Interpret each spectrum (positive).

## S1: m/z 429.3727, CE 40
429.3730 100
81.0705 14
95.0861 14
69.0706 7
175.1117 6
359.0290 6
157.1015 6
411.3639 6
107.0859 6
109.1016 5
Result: Composition C29H49O2+; not identified further. RT 458 s.
Peaks: 429.3730: precursor | 411.3639: C29H47O+ | 175.1117: C12H15O+ | 157.1015: C12H13+ | 109.1016: C8H13+ | 107.0859: C8H11+ | 95.0861: C7H11+ | 81.0705: C6H9+ | 69.0706: C5H9+

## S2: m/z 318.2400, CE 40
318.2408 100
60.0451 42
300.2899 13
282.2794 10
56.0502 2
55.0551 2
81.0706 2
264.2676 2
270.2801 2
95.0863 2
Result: Composition C18H33NNaO2+; not identified further. This ion alone may not settle the call. RT 458 s.
Peaks: 318.2408: precursor | 81.0706: C6H9+ | 60.0451: C2H6NO+ | 56.0502: C3H6N+ | 55.0551: C4H7+

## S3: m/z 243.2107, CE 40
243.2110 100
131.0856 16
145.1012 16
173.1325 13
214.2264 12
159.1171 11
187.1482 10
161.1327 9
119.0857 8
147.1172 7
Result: Composition C18H27+; not identified further. RT 461 s.
Peaks: 243.2110: precursor | 187.1482: C14H19+ | 173.1325: C13H17+ | 161.1327: C12H17+ | 159.1171: C12H15+ | 147.1172: C11H15+ | 145.1012: C11H13+ | 131.0856: C10H11+ | 119.0857: C9H11+
Structure candidates for C18H28O [M+H-H2O]+, most likely first: CCC=CCC=CCC=CC=CC(O)CC=CCC (in silico): 0.04 | CCC=CCC=CC=CC(O)CC=CCC=CCC (in silico): 0.03 | CCC=CCC=CCC=CCC=CC=CC(O)CC (in silico): 0.03 | something else: 0.90

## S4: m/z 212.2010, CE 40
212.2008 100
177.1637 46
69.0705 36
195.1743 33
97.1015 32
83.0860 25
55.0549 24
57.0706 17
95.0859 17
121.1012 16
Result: Composition C13H26NO+; not identified further. RT 461 s.
Peaks: 212.2008: precursor | 195.1743: C13H23O+ | 177.1637: C13H21+ | 97.1015: C7H13+ | 95.0859: C7H11+ | 83.0860: C6H11+ | 69.0705: C5H9+ | 57.0706: C4H9+ | 55.0549: C4H7+

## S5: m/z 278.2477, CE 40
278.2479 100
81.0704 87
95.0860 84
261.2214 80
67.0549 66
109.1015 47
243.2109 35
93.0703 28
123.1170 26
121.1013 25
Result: Composition C18H32NO+; not identified further. RT 464 s.
Peaks: 278.2479: precursor | 261.2214: C18H29O+ | 243.2109: C18H27+ | 123.1170: C9H15+ | 121.1013: C9H13+ | 109.1015: C8H13+ | 95.0860: C7H11+ | 93.0703: C7H9+ | 81.0704: C6H9+ | 67.0549: C5H7+

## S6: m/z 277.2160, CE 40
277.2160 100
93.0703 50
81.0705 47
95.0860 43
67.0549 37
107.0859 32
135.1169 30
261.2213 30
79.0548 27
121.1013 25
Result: Composition C18H29O2+; not identified further. Possibly formed in the source. RT 466 s.
Peaks: 277.2160: precursor | 135.1169: C10H15+ | 121.1013: C9H13+ | 107.0859: C8H11+ | 95.0860: C7H11+ | 93.0703: C7H9+ | 81.0705: C6H9+ | 79.0548: C6H7+ | 67.0549: C5H7+

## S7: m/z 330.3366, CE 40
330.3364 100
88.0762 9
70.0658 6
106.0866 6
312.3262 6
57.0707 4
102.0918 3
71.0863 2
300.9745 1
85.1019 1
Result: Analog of Lauryldiethanolamine (CCCCCCCCCCCCN(CCO)CCO); mass difference +56.0626, +C4H8. (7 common, 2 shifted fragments) So [M+H]+ of C20H43NO2. Likely change: C4H8 more (longer chain). The scaffold is a hypothesis. RT 468 s.
Peaks: 330.3364: precursor | 312.3262: C20H42NO+ | 106.0866: C4H12NO2+ | 102.0918: C5H12NO+ | 88.0762: C4H10NO+ | 85.1019: C6H13+ | 71.0863: C5H11+ | 70.0658: C4H8N+ | 57.0707: C4H9+

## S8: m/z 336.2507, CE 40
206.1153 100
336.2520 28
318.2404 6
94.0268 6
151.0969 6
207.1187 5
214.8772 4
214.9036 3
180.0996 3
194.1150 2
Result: Composition C18H35NNaO3+; not identified further. This ion alone may not settle the call. RT 469 s.
Peaks: 336.2520: precursor | 318.2404: C18H33NNaO2+ | 206.1153: C10H17NNaO2+ | 94.0268: C3H5NNaO+

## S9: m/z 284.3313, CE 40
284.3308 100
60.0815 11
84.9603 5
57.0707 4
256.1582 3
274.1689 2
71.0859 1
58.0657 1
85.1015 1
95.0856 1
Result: Composition C19H42N+; not identified further. RT 471 s.
Peaks: 284.3308: precursor | 85.1015: C6H13+ | 71.0859: C5H11+ | 60.0815: C3H10N+ | 58.0657: C3H8N+ | 57.0707: C4H9+

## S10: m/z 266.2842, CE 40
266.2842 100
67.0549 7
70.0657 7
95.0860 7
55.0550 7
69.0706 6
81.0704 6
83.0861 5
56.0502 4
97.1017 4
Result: Composition C18H36N+; not identified further. RT 474 s.
Peaks: 266.2842: precursor | 97.1017: C7H13+ | 95.0860: C7H11+ | 83.0861: C6H11+ | 81.0704: C6H9+ | 70.0657: C4H8N+ | 69.0706: C5H9+ | 67.0549: C5H7+ | 56.0502: C3H6N+ | 55.0550: C4H7+

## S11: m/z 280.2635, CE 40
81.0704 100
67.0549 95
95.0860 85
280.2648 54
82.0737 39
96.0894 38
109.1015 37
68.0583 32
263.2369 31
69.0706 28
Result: Composition C18H34NO+; not identified further. RT 474 s.
Peaks: 280.2648: precursor | 263.2369: C18H31O+ | 109.1015: C8H13+ | 95.0860: C7H11+ | 81.0704: C6H9+ | 69.0706: C5H9+ | 67.0549: C5H7+

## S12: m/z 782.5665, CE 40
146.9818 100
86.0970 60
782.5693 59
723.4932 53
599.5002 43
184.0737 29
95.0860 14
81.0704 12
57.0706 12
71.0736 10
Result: Best ion formula, uncertain: C42H82NNaO8P+. RT 477 s.
Peaks: 782.5693: precursor | 723.4932: C39H73NaO8P+ | 599.5002: C37H68NaO4+ | 146.9818: C2H5NaO4P+ | 95.0860: C7H11+ | 86.0970: C5H12N+ | 81.0704: C6H9+ | 57.0706: C4H9+

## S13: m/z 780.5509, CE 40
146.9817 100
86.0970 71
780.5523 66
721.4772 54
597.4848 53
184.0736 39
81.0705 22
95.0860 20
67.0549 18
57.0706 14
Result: Composition C42H80NNaO8P+; not identified further. RT 477 s.
Peaks: 780.5523: precursor | 721.4772: C39H71NaO8P+ | 146.9817: C2H5NaO4P+ | 95.0860: C7H11+ | 86.0970: C5H12N+ | 81.0705: C6H9+ | 67.0549: C5H7+ | 57.0706: C4H9+

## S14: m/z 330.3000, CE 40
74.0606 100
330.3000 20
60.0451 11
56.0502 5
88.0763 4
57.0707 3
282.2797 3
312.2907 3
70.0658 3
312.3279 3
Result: Composition C19H40NO3+; not identified further. RT 477 s.
Peaks: 330.3000: precursor | 88.0763: C4H10NO+ | 74.0606: C3H8NO+ | 60.0451: C2H6NO+ | 56.0502: C3H6N+

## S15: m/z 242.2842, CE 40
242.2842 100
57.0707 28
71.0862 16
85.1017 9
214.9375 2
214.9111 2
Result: Composition C16H36N+; not identified further. RT 480 s.
Peaks: 242.2842: precursor | 85.1017: C6H13+ | 71.0862: C5H11+ | 57.0707: C4H9+

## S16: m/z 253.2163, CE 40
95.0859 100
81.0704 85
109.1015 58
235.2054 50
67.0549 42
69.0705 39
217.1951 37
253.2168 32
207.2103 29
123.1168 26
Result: Composition C16H29O2+; not identified further. RT 480 s.
Peaks: 253.2168: precursor | 235.2054: C16H27O+ | 217.1951: C16H25+ | 207.2103: C15H27+ | 123.1168: C9H15+ | 109.1015: C8H13+ | 95.0859: C7H11+ | 81.0704: C6H9+ | 69.0705: C5H9+ | 67.0549: C5H7+

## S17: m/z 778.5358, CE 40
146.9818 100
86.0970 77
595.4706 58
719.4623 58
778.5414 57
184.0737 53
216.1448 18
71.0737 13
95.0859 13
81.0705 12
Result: Ion C42H78NNaO8P+, likely [M+Na]+ of C42H78NO8P; structure open. RT 482 s.
Peaks: 778.5414: precursor | 719.4623: C39H69NaO8P+ | 146.9818: C2H5NaO4P+ | 95.0859: C7H11+ | 86.0970: C5H12N+ | 81.0705: C6H9+

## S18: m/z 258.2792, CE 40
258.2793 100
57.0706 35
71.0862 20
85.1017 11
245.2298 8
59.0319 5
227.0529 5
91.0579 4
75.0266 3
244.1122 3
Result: Composition C16H36NO+; not identified further. RT 483 s.
Peaks: 258.2793: precursor | 85.1017: C6H13+ | 71.0862: C5H11+ | 57.0706: C4H9+

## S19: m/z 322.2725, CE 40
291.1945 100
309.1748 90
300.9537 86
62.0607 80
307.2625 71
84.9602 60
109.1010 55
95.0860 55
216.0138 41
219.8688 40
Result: NAE 18:3, C20H35NO2, [M+H]+; N-acylethanolamine by its class-specific fragments. RT 485 s.
Peaks: 109.1010: C8H13+ | 95.0860: C7H11+ | 62.0607: C2H8NO+

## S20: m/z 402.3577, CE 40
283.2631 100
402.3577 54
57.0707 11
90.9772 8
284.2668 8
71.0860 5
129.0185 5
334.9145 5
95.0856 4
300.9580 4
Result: Composition C23H48NO4+; not identified further. RT 485 s.
Peaks: 402.3577: precursor | 283.2631: C18H35O2+ | 71.0860: C5H11+ | 57.0707: C4H9+
Structure candidates for C23H48NO4 [M]+, most likely first: 2-hexadecanoyloxyethyl-bis(2-hydroxyethyl)-methylazanium, CCCCCCCCCCCCCCCC(=O)OCC[N+](C)(CCO)CCO: 0.37 | something else: 0.63

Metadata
Sample origin: Triticum aestivum
Mass spectrometer: Thermo Q Exactive HF-X Orbitrap
Run details: extract: 80% methanol; strain: Zhengmai 7698; material: grain; method: positive polarity, C18; sample source: wheat grains; cultivar: ZM7698
Study: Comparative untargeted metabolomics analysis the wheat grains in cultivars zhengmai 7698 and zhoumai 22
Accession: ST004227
